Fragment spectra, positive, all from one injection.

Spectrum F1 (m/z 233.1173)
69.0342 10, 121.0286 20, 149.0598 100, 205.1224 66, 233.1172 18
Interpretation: The ion is C14H17O3+. Class: Organooxygen compounds. Estimated probability 1.00. Retention time: 4.6 min.
Peak assignments: 233.1172 = C14H17O3+ precursor | 205.1224 = C13H17O2+ (CO lost) | 149.0598 = C9H9O2+ (C5H8O lost) | 121.0286 = C7H5O2+ (C7H12O lost) | 69.0342 = C4H5O+ (C10H12O2 lost)

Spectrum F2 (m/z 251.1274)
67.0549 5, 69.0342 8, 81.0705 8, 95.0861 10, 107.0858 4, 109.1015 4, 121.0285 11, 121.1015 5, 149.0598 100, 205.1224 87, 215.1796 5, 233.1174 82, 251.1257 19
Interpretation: Likely formula C14H18O4 ([M+H]+, ion C14H19O4+). Class: Organooxygen compounds. Estimated probability 0.97. Retention time: 4.6 min.
Peak assignments: 233.1174 = C14H17O3+ (H2O lost) | 205.1224 = C13H17O2+ (CH2O2 lost) | 149.0598 = C9H9O2+ (C5H10O2 lost) | 121.1015 = C9H13+ (C5H6O4 lost) | 121.0285 = C7H5O2+ (C7H14O2 lost) | 109.1015 = C8H13+ (C6H6O4 lost) | 107.0858 = C8H11+ (C6H8O4 lost) | 95.0861 = C7H11+ (C7H8O4 lost) | 81.0705 = C6H9+ (C8H10O4 lost) | 69.0342 = C4H5O+ (C10H14O3 lost) | 67.0549 = C5H7+ (C9H12O4 lost)
Ranked candidates for C14H18O4 [M+H]+: 5-(4-ethoxyphenyl)-3-methyl-5-oxopentanoic acid, CCOc1ccc(C(=O)CC(C)CC(=O)O)cc1 (22%) | 6-(4-ethoxyphenyl)-6-oxohexanoic acid, CCOc1ccc(C(=O)CCCCC(=O)O)cc1 (17%) | other (61%)

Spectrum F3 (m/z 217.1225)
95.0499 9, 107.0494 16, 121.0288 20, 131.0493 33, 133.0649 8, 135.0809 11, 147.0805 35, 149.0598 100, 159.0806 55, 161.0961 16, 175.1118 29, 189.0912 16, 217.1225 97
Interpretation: The ion is C14H17O2+. Estimated probability 0.99. Retention time: 4.3 min.
Peak assignments: 217.1225 = C14H17O2+ precursor | 189.0912 = C12H13O2+ (C2H4 lost) | 175.1118 = C12H15O+ (C2H2O lost) | 161.0961 = C11H13O+ (C3H4O lost) | 159.0806 = C11H11O+ (C3H6O lost) | 149.0598 = C9H9O2+ (C5H8 lost) | 147.0805 = C10H11O+ (C4H6O lost) | 135.0809 = C9H11O+ (C5H6O lost) | 133.0649 = C9H9O+ (C5H8O lost) | 131.0493 = C9H7O+ (C5H10O lost) | 121.0288 = C7H5O2+ (C7H12 lost) | 107.0494 = C7H7O+ (C7H10O lost) | 95.0499 = C6H7O+ (C8H10O lost)
Ranked candidates: 1-(4-ethoxyphenyl)hex-5-yn-1-one, C#CCCCC(=O)c1ccc(OCC)cc1 as [M+H]+ (38%) | 1-(4-ethoxyphenyl)hexane-1,5-dione, CCOc1ccc(C(=O)CCCC(C)=O)cc1 as [M+H-H2O]+ (5%) | CCOc1ccc(C#CCCC(C)=O)cc1 as [M+H]+ (in silico) (3%) | other (54%)

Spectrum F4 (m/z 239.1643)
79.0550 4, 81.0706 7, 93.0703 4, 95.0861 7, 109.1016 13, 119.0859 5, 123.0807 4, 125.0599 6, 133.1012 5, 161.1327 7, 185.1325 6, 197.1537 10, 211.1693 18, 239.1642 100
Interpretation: The ion is C14H23O3+. Estimated probability 1.00. Retention time: 4.2 min.
Peak assignments: 239.1642 = C14H23O3+ precursor | 211.1693 = C13H23O2+ (CO lost) | 197.1537 = C12H21O2+ (C2H2O lost) | 185.1325 = C14H17+ (3 H2O lost) | 161.1327 = C12H17+ (C2H6O3 lost) | 133.1012 = C10H13+ (C4H10O3 lost) | 125.0599 = C7H9O2+ (C7H14O lost) | 123.0807 = C8H11O+ (C6H12O2 lost) | 119.0859 = C9H11+ (C5H12O3 lost) | 109.1016 = C8H13+ (C6H10O3 lost) | 95.0861 = C7H11+ (C7H12O3 lost) | 93.0703 = C7H9+ (C7H14O3 lost) | 81.0706 = C6H9+ (C8H14O3 lost) | 79.0550 = C6H7+ (C8H16O3 lost)

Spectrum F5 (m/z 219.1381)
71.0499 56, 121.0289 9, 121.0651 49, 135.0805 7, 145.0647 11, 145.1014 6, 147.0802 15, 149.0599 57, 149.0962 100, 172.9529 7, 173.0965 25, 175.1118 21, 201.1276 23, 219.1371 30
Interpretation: The ion is C14H19O2+. Estimated probability 0.99. Retention time: 4.4 min.
Peak assignments: 219.1371 = C14H19O2+ precursor | 201.1276 = C14H17O+ (H2O lost) | 175.1118 = C12H15O+ (C2H4O lost) | 173.0965 = C12H13O+ (C2H6O lost) | 149.0962 = C10H13O+ (C4H6O lost) | 149.0599 = C9H9O2+ (C5H10 lost) | 147.0802 = C10H11O+ (C4H8O lost) | 145.1014 = C11H13+ (C3H6O2 lost) | 145.0647 = C10H9O+ (C4H10O lost) | 135.0805 = C9H11O+ (C5H8O lost) | 121.0651 = C8H9O+ (C6H10O lost) | 121.0289 = C7H5O2+ (C7H14 lost) | 71.0499 = C4H7O+ (C10H12O lost)

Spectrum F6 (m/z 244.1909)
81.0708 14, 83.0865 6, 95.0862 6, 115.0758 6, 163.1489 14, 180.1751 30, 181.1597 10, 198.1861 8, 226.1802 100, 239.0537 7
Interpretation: Likely formula C13H25NO3 ([M+H]+, ion C13H26NO3+). Class: Fatty Acyls. Estimated probability 0.95. Retention time: 4.3 min.
Peak assignments: 226.1802 = C13H24NO2+ (H2O lost) | 198.1861 = C12H24NO+ (CH2O2 lost) | 181.1597 = C12H21O+ (CH5NO2 lost) | 180.1751 = C12H22N+ (CH2O2 + H2O lost) | 163.1489 = C12H19+ (CH7NO3 lost) | 115.0758 = C6H11O2+ (C7H15NO lost) | 95.0862 = C7H11+ (C6H15NO3 lost) | 83.0865 = C6H11+ (C7H15NO3 lost) | 81.0708 = C6H9+ (C7H17NO3 lost)
Ranked candidates for C13H25NO3 [M+H]+: 13-amino-13-oxotridecanoic acid, NC(=O)CCCCCCCCCCCC(=O)O (in silico) (21%) | other (79%)

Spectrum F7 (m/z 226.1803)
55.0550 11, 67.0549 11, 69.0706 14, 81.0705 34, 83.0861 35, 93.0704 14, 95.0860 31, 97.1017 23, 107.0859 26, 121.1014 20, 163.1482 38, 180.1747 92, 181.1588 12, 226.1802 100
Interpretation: The ion is C13H24NO2+. Estimated probability 1.00. Retention time: 4.3 min.
Peak assignments: 226.1802 = C13H24NO2+ precursor | 181.1588 = C12H21O+ (CH3NO lost) | 180.1747 = C12H22N+ (CH2O2 lost) | 163.1482 = C12H19+ (CH5NO2 lost) | 121.1014 = C9H13+ (C4H11NO2 lost) | 107.0859 = C8H11+ (C5H13NO2 lost) | 97.1017 = C7H13+ (C6H11NO2 lost) | 95.0860 = C7H11+ (C6H13NO2 lost) | 93.0704 = C7H9+ (C6H15NO2 lost) | 83.0861 = C6H11+ (C7H13NO2 lost) | 81.0705 = C6H9+ (C7H15NO2 lost) | 69.0706 = C5H9+ (C8H15NO2 lost) | 67.0549 = C5H7+ (C8H17NO2 lost) | 55.0550 = C4H7+ (C9H17NO2 lost)
Ranked candidates: 13-amino-13-oxotridecanoic acid, NC(=O)CCCCCCCCCCCC(=O)O as [M+H-H2O]+ (in silico) (9%) | azacyclotetradecane-2,14-dione, O=C1CCCCCCCCCCCC(=O)N1 as [M+H]+ (3%) | 12-(methylamino)-12-oxododecanoic acid, CNC(=O)CCCCCCCCCCC(=O)O as [M+H-H2O]+ (3%) | other (85%)

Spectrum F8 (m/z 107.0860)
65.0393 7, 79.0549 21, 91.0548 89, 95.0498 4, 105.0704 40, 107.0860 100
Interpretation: The ion is C8H11+. Estimated probability 1.00. Retention time: 4.2 min.
Peak assignments: 107.0860 = C8H11+ precursor | 91.0548 = C7H7+ (CH4 lost) | 79.0549 = C6H7+ (C2H4 lost) | 65.0393 = C5H5+ (C3H6 lost)
Ranked candidates for C8H12O [M+H-H2O]+: 2,5-dimethylcyclohexa-2,4-dien-1-ol, CC1=CC=C(C)C(O)C1 (7%) | 1,5-dimethylcyclohexa-2,4-dien-1-ol, CC1=CC=CC(C)(O)C1 (6%) | 1,4-dimethylcyclohexa-2,4-dien-1-ol, CC1=CCC(C)(O)C=C1 (5%) | other (82%)

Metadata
Species: Homo sapiens
MS platform: Q Exactive
Material: cerebrospinal fluid
Extract: methanol-water (4:1)
Method: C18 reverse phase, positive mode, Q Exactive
Clinical group: Alzheimer's disease or chronic illness
Study: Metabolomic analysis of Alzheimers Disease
